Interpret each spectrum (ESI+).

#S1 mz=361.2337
[70.066]=29 [C4H8N+]
[72.082]=7 [C4H10N+]
[74.061]=2
[84.045]=3 [C4H6NO+]
[84.082]=40 [C5H10N+]
[86.097]=10 [C5H12N+]
[88.040]=1
[102.055]=2
[110.072]=7
[114.067]=1
[116.071]=11 [C5H10NO2+]
[120.081]=3
[128.071]=3 [C6H10NO2+]
[129.103]=3 [C6H13N2O+]
[130.050]=2
[130.087]=58 [C6H12NO2+]
[136.076]=2
[147.113]=2
[154.123]=2
[156.077]=2
[172.134]=12 [C9H18NO2+]
[196.134]=2
[209.141]=2
[215.141]=1
[232.155]=19 [C11H22NO4+]
[237.135]=1
[238.181]=1
[240.196]=2
[283.202]=2
[284.187]=2
[298.202]=2
[301.213]=67 [C15H29N2O4+ loss of C2H4O2]
[316.213]=5 [C16H30NO5+ loss of CH3NO]
[343.224]=2
[344.162]=2
[361.234]=100 [C17H33N2O6+ (precursor)]
Interpretation: Likely formula C17H32N2O6 ([M+H]+, ion C17H33N2O6+). Confidence 0.78. Retention time: 8.2 min.

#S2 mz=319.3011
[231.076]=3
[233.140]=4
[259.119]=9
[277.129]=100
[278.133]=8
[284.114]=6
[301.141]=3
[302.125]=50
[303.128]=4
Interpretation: Not annotated. Retention time: 8.2 min.

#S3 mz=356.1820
[60.045]=4
[70.066]=34 [C4H8N+]
[72.082]=21 [C4H10N+]
[74.061]=7 [C3H8NO+]
[84.045]=9 [C4H6NO+]
[84.082]=34 [C5H10N+]
[86.097]=30 [C5H12N+]
[91.059]=3
[102.056]=5 [C4H8NO2+]
[110.072]=24 [C5H8N3+]
[112.051]=7 [C4H6N3O+]
[112.087]=4 [C5H10N3+]
[114.067]=100 [C4H8N3O+]
[116.071]=27
[120.081]=6 [C8H10N+]
[128.071]=5 [C6H10NO2+]
[129.103]=9 [C6H13N2O+]
[130.050]=5 [C5H8NO3+]
[130.087]=11 [C6H12NO2+]
[136.076]=4 [C8H10NO+]
[138.056]=4
[147.113]=4 [C6H15N2O2+]
[156.077]=20 [C6H10N3O2+]
[161.096]=4
[165.091]=5 [C10H13O2+]
[179.107]=4
[223.143]=5
[274.156]=4
[292.167]=19 [C15H22N3O3+ loss of CH2O2 + H2O]
[294.182]=18 [C15H24N3O3+ loss of CH2O3]
[296.161]=4 [C14H22N3O4+ loss of C2H4O2]
[310.177]=10 [C15H24N3O4+ loss of CH2O2]
[310.214]=16
[320.161]=38 [C16H22N3O4+ loss of 2 H2O]
[338.171]=14 [C16H24N3O5+ loss of H2O]
[356.182]=87 [C16H26N3O6+ (precursor)]
Interpretation: The ion is C16H26N3O6+. Confidence 0.98. Retention time: 8.2 min.

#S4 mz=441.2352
[70.066]=100 [C4H8N+]
[72.082]=21 [C4H10N+]
[74.061]=6 [C3H8NO+]
[84.045]=9 [C4H6NO+]
[84.081]=40 [C5H10N+]
[86.097]=41 [C5H12N+]
[102.056]=13 [C4H8NO2+]
[110.072]=15 [C5H8N3+]
[116.071]=62 [C5H10NO2+]
[126.055]=8 [C6H8NO2+]
[128.071]=6 [C6H10NO2+]
[129.103]=18 [C6H13N2O+]
[130.087]=18 [C6H12NO2+]
[136.076]=6 [C8H10NO+]
[138.092]=40 [C8H12NO+]
[140.107]=6 [C8H14NO+]
[147.113]=19 [C6H15N2O2+]
[156.077]=9 [C6H10N3O2+]
[166.087]=21 [C9H12NO2+]
[183.150]=18 [C10H19N2O+]
[185.092]=10 [C8H13N2O3+]
[211.145]=16 [C11H19N2O2+]
[213.088]=73 [C9H13N2O4+]
[213.122]=17
[227.103]=7 [C10H15N2O4+]
[231.098]=19 [C9H15N2O5+]
[250.155]=50 [C13H20N3O2+]
[276.175]=6
[294.182]=20 [C15H24N3O3+]
[326.172]=17 [C15H24N3O5+]
[328.151]=37 [C14H22N3O6+]
[369.223]=8
[387.230]=6
[397.217]=7
[405.238]=6
[441.236]=67 [C20H33N4O7+ (precursor)]
Interpretation: Likely formula C20H32N4O7 ([M+H]+, ion C20H33N4O7+). Confidence 1.00. Retention time: 8.3 min.

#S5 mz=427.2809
[70.066]=68 [C4H8N+]
[72.082]=100 [C4H10N+]
[74.061]=5 [C3H8NO+]
[84.045]=8 [C4H6NO+]
[84.082]=32 [C5H10N+]
[86.097]=31 [C5H12N+]
[110.072]=17
[114.067]=5
[116.071]=49 [C5H10NO2+]
[120.081]=7 [C8H10N+]
[128.071]=8 [C6H10NO2+]
[129.103]=7 [C6H13N2O+]
[130.050]=6 [C5H8NO3+]
[130.087]=13 [C6H12NO2+]
[136.076]=9 [C8H10NO+]
[156.077]=10
[185.093]=10 [C8H13N2O3+]
[204.102]=7 [C12H14NO2+]
[213.088]=29 [C9H13N2O4+]
[213.123]=18 [C10H17N2O3+]
[215.140]=8 [C10H19N2O3+]
[221.129]=10 [C12H17N2O2+]
[235.144]=6 [C13H19N2O2+]
[267.139]=6
[284.164]=6
[293.187]=11 [C16H25N2O3+]
[312.157]=11 [C16H24O6+•]
[315.208]=8 [C19H27N2O2+]
[333.218]=8 [C19H29N2O3+ loss of C3H10O3]
[338.212]=8 [C22H28NO2+ loss of H11NO4]
[355.240]=12 [C22H31N2O2+ loss of H8O4]
[356.222]=10 [C22H30NO3+ loss of H9NO3]
[373.250]=29 [C22H33N2O3+ loss of 3 H2O]
[374.233]=7 [C22H32NO4+ loss of 2 H2O + NH3]
[391.260]=34 [C22H35N2O4+ loss of 2 H2O]
[409.272]=21 [C22H37N2O5+ loss of H2O]
Interpretation: Likely formula C22H38N2O6 ([M+H]+, ion C22H39N2O6+). Confidence 0.94. Retention time: 8.3 min.

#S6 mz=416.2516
[69.071]=2
[70.066]=13 [C4H8N+]
[72.082]=10 [C4H10N+]
[84.045]=3
[84.082]=8 [C5H10N+]
[86.097]=100 [C5H12N+]
[88.040]=2
[110.072]=7 [C5H8N3+]
[114.067]=2
[116.071]=12 [C5H10NO2+]
[120.081]=3
[129.103]=14 [C6H13N2O+]
[130.087]=3
[136.076]=6 [C8H10NO+]
[143.118]=2
[147.077]=5 [C5H11N2O3+]
[156.077]=3
[157.098]=11 [C7H13N2O2+]
[171.113]=16 [C8H15N2O2+]
[173.129]=5 [C8H17N2O2+]
[201.124]=10 [C9H17N2O3+]
[202.127]=3
[215.140]=4
[225.160]=3
[260.161]=11 [C11H22N3O4+]
[270.183]=2
Interpretation: Likely formula C18H33N5O6 ([M+H]+, ion C18H34N5O6+). Confidence 0.97. Retention time: 8.4 min.

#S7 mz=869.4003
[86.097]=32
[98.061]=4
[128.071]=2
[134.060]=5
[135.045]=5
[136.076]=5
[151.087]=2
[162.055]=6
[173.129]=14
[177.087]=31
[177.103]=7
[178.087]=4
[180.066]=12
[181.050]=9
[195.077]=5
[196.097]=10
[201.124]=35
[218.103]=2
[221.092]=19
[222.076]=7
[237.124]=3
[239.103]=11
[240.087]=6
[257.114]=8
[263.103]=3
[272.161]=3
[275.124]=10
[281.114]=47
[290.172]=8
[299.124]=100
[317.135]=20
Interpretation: Not annotated. Retention time: 8.4 min.

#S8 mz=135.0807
[53.040]=3
[54.948]=2
[55.935]=12
[57.034]=3
[59.050]=12 [C3H7O+ loss of C6H4]
[70.943]=3
[72.938]=9
[72.958]=6
[73.029]=6
[73.066]=59
[77.039]=6 [C6H5+ loss of C3H6O]
[78.998]=2
[79.055]=15 [C6H7+ loss of C3H4O]
[88.953]=13
[89.060]=10
[89.941]=4
[90.948]=6
[91.055]=5 [C7H7+ loss of C2H4O]
[93.070]=4 [C7H9+ loss of C2H2O]
[95.050]=35 [C6H7O+ loss of C3H4]
[97.008]=7
[98.976]=3
[105.045]=12
[105.070]=2
[107.050]=100 [C7H7O+ loss of C2H4]
[107.086]=22 [C8H11+ loss of CO]
[107.951]=4
[116.948]=7
[117.091]=2
[125.962]=3
[135.081]=29 [C9H11O+ (precursor)]
Interpretation: The ion is C9H11O+. May be an in-source fragment. Confidence 1.00. Retention time: 8.5 min.

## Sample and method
Organism: Mus musculus
Mass spectrometer: Q-Exactive
Study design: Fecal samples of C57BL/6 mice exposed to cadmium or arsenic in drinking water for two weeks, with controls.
Method: nanoLC Q-Exactive positive DDA
Material: feces
Medium: drinking water
Time: 2 weeks exposure
Strain: C57BL/6
Data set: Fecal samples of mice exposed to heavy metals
